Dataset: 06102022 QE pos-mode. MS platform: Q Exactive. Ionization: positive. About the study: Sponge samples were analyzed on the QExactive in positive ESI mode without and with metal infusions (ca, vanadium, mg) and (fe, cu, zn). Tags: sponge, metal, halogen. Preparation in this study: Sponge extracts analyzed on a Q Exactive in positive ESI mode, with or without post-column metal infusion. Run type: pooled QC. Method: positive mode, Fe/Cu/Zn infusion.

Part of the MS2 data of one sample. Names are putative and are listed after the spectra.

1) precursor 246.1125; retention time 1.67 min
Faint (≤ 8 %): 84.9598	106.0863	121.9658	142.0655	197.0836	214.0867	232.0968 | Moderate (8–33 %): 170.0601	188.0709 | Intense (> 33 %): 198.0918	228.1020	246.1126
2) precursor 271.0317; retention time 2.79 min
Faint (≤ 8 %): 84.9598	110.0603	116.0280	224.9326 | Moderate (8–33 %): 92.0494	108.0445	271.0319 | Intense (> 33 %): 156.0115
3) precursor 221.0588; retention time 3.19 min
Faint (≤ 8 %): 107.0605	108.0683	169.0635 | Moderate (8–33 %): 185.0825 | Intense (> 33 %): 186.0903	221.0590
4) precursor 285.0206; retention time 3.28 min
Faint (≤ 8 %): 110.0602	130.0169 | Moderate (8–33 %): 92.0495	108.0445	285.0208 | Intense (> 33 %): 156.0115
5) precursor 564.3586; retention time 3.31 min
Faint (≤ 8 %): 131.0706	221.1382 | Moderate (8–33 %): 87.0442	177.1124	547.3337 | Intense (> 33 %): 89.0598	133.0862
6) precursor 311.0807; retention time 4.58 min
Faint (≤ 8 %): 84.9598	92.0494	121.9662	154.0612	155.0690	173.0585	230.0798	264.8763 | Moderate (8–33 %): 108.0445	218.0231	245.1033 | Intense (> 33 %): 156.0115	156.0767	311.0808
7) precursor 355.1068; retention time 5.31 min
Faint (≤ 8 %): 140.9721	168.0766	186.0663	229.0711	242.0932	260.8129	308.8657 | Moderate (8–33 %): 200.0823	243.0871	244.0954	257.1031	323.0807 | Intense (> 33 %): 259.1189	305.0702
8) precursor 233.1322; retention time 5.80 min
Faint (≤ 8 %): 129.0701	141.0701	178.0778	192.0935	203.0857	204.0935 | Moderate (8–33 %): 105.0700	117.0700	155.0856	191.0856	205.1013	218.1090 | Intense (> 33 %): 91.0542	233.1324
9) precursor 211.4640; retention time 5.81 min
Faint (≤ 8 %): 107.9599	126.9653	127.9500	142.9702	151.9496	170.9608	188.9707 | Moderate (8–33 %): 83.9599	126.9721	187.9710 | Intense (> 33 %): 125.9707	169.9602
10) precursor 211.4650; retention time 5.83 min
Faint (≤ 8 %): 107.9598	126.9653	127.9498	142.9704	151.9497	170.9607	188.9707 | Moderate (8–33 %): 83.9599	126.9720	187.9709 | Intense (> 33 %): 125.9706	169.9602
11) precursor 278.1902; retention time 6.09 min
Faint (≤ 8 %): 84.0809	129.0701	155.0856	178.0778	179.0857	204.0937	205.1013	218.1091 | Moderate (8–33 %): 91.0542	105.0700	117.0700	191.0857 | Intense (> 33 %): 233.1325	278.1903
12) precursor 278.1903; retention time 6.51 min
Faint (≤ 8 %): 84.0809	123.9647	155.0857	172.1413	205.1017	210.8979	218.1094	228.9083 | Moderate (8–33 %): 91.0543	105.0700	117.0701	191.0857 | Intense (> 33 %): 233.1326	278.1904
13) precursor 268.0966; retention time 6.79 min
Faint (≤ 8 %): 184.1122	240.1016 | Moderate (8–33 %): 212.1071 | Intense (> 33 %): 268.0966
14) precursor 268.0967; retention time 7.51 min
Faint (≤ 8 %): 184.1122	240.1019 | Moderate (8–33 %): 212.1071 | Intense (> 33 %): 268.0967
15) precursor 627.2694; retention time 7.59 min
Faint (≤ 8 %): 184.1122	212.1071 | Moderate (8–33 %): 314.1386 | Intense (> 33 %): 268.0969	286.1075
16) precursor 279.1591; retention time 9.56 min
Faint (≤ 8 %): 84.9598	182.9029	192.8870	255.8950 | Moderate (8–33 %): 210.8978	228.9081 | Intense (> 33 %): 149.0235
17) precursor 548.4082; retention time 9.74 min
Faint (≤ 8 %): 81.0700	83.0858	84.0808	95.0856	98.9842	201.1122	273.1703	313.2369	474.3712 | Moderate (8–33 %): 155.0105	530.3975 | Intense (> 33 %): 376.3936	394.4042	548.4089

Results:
1 (246.1125): Composition C14H16NO3+; not identified further. (p = 1.00).
Annotated peaks: 246.1126 = C14H16NO3+ (precursor); 232.0968 = C13H14NO3+; 228.1020 = C14H14NO2+; 214.0867 = C13H12NO2+; 198.0918 = C13H12NO+; 188.0709 = C11H10NO2+; 170.0601 = C11H8NO+
2 (271.0317): C9H10N4O2S2, seen as [M+H]+. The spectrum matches sulfamethizole, Cc1nnc(NS(=O)(=O)c2ccc(N)cc2)s1 (MSI level 2). Belongs to Benzene and substituted derivatives.
Annotated peaks: 271.0319 = C9H11N4O2S2+ (precursor); 156.0115 = C6H6NO2S+ from *S(=O)(=O)c1ccc(N)cc1; 116.0280 = C3H6N3S+; 110.0603 = C6H8NO+; 108.0445 = C6H6NO+; 92.0494 = C6H6N+ from *c1ccc(N)cc1
3 (221.0588): Likely formula C10H9ClN4 ([M+H]+, ion C10H10ClN4+). (p = 0.98).
Ranked candidates for C10H9ClN4 [M+H]+: 0.15 4-N-(6-chloropyridazin-3-yl)benzene-1,4-diamine, Nc1ccc(Nc2ccc(Cl)nn2)cc1; 0.04 4-N-(5-chloropyrimidin-2-yl)benzene-1,4-diamine, Nc1ccc(Nc2ncc(Cl)cn2)cc1; 0.03 Nc1ccc(Nc2nccc(Cl)n2)cc1 (in silico); 0.78 not listed
Annotated peaks: 221.0590 = C10H10ClN4+ (precursor); 186.0903 = C10H10N4+•; 185.0825 = C10H9N4+
4 (285.0206): Level 2: Sulfachloropyridazine | C10H9ClN4O2S | [M+H]+ | Nc1ccc(S(=O)(=O)Nc2ccc(Cl)nn2)cc1.
Annotated peaks: 285.0208 = C10H10ClN4O2S+ (precursor); 156.0115 = C6H6NO2S+ from *S(=O)(=O)c1ccc(N)cc1; 130.0169 = C4H5ClN3+ from *Nc1ccc(Cl)nn1; 110.0602 = C6H8NO+; 108.0445 = C6H6NO+; 92.0495 = C6H6N+ from *c1ccc(N)cc1
5 (564.3586): [M+NH4]+ of dodecaethylene glycol (C24H50O13); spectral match. OCCOCCOCCOCCOCCOCCOCCOCCOCCOCCOCCOCCO. Compound class: Organic oxygen compounds > Organooxygen compounds.
Annotated peaks: 547.3337 = C24H51O13+; 221.1382 = C10H21O5+ from *CCOCCOCCOCCOCCO; 177.1124 = C8H17O4+ from *CCOCCOCCOCCO; 133.0862 = C6H13O3+ from *CCOCCOCCO; 131.0706 = C6H11O3+; 89.0598 = C4H9O2+ from *CCOCCO; 87.0442 = C4H7O2+
6 (311.0807): C12H14N4O4S, seen as [M+H]+. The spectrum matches Sulfadimethoxine, COc1cc(NS(=O)(=O)c2ccc(N)cc2)nc(OC)n1 (MSI level 2). Class: Benzene and substituted derivatives.
Annotated peaks: 311.0808 = C12H15N4O4S+ (precursor); 245.1033 = C12H13N4O2+; 218.0231 = C6H8N3O4S+ from *S(=O)(=O)Nc1cc(OC)nc(OC)n1; 156.0767 = C6H10N3O2+ from *Nc1cc(OC)nc(OC)n1; 156.0115 = C6H6NO2S+ from *S(=O)(=O)c1ccc(N)cc1; 154.0612 = C6H8N3O2+ from *Nc1cc(OC)nc(OC)n1; 108.0445 = C6H6NO+; 92.0494 = C6H6N+ from *c1ccc(N)cc1
7 (355.1068): Likely formula C14H18N4O5S ([M+H]+, ion C14H19N4O5S+).
Annotated peaks: 323.0807 = C13H15N4O4S+; 305.0702 = C13H13N4O3S+; 259.1189 = C13H15N4O2+; 257.1031 = C13H13N4O2+; 244.0954 = C12H12N4O2+•; 243.0871 = C12H11N4O2+; 242.0932 = C13H12N3O2+; 200.0823 = C11H10N3O+; 186.0663 = C10H8N3O+
8 (233.1322): Composition C18H17+; not identified further. (p = 1.00).
Annotated peaks: 233.1324 = C18H17+ (precursor); 218.1090 = C17H14+•; 205.1013 = C16H13+; 204.0935 = C16H12+•; 203.0857 = C16H11+; 191.0856 = C15H11+; 155.0856 = C12H11+; 129.0701 = C10H9+; 117.0700 = C9H9+; 105.0700 = C8H9+; 91.0542 = C7H7+
9 (211.4640): Unknown.
10 (211.4650): Not annotated.
11 (278.1902): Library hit: Amitriptyline; C20H23N; [M+H]+; CN(C)CCC=C1c2ccccc2CCc2ccccc21.
Annotated peaks: 278.1903 = C20H24N+ (precursor); 233.1325 = C18H17+; 218.1091 = C17H14+•; 205.1013 = C16H13+ from *C=C1c2ccccc2CCc2ccccc21; 191.0857 = C15H11+; 179.0857 = C14H11+; 155.0856 = C12H11+; 129.0701 = C10H9+; 117.0700 = C9H9+; 105.0700 = C8H9+; 91.0542 = C7H7+ benzyl/tropylium; 84.0809 = C5H10N+
12 (278.1903): Composition C20H24N+; not identified further. Likely class: Dibenzocycloheptenes. (p = 1.00).
Annotated peaks: 278.1904 = C20H24N+ (precursor); 233.1326 = C18H17+; 218.1094 = C17H14+•; 205.1017 = C16H13+; 191.0857 = C15H11+; 155.0857 = C12H11+; 117.0701 = C9H9+; 105.0700 = C8H9+; 91.0543 = C7H7+; 84.0809 = C5H10N+
13 (268.0966): Composition C16H14NO3+; not identified further. Likely class: Coumarins and derivatives. (p = 1.00).
Ranked candidates: 0.30 Coumarin 343, O=C(O)c1cc2cc3c4c(c2oc1=O)CCCN4CCC3 as [M+H-H2O]+; 0.04 Cc1cc(=O)oc2c1c(=O)n1c3c(cccc23)CCC1 as [M+H]+; 0.66 not listed
Annotated peaks: 268.0966 = C16H14NO3+ (precursor); 240.1016 = C15H14NO2+; 212.1071 = C14H14NO+; 184.1122 = C13H14N+
14 (268.0967): Composition C16H14NO3+; not identified further. Likely class: Coumarins and derivatives. (p = 1.00).
Ranked candidates: 0.30 Coumarin 343, O=C(O)c1cc2cc3c4c(c2oc1=O)CCCN4CCC3 as [M+H-H2O]+; 0.04 Cc1cc(=O)oc2c1c(=O)n1c3c(cccc23)CCC1 as [M+H]+; 0.66 not listed
Annotated peaks: 268.0967 = C16H14NO3+ (precursor); 240.1019 = C15H14NO2+; 212.1071 = C14H14NO+; 184.1122 = C13H14N+
15 (627.2694): Composition C36H39N2O8+; not identified further.
Ranked candidates for C18H19NO4 [2M+H]+: 0.30 Coumarin 314, CCOC(=O)c1cc2cc3c4c(c2oc1=O)CCCN4CCC3; 0.70 not listed
Annotated peaks: 314.1386 = C18H20NO4+; 286.1075 = C16H16NO4+; 268.0969 = C16H14NO3+
16 (279.1591): Likely formula C16H22O4 ([M+H]+, ion C16H23O4+). (p = 0.90).
Ranked candidates for C16H22O4 [M+H]+: 0.29 Diisobutyl phthalate, CC(C)COC(=O)c1ccccc1C(=O)OCC(C)C; 0.07 Dibutyl phthalate, CCCCOC(=O)c1ccccc1C(=O)OCCCC; 0.06 Octyl hydrogen phthalate, CCCCCCCCOC(=O)c1ccccc1C(=O)O; 0.05 MEHP, CCCCC(CC)COC(=O)c1ccccc1C(=O)O; 0.53 not listed
Annotated peaks: 149.0235 = C8H5O3+
17 (548.4082): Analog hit: LPE O-18:2 | [M+H]+ | delta +84.0939 | +C6H12. Likely C29H58NO6P, observed as [M+H]+. Reads as C6H12 more (longer chain). The formula is firmer than the structure.
Annotated peaks: 548.4089 = C29H59NO6P+ (precursor); 530.3975 = C29H57NO5P+; 474.3712 = C26H53NO4P+; 394.4042 = C26H52NO+; 155.0105 = C3H8O5P+; 98.9842 = H4O4P+; 95.0856 = C7H11+; 84.0808 = C5H10N+; 83.0858 = C6H11+; 81.0700 = C6H9+
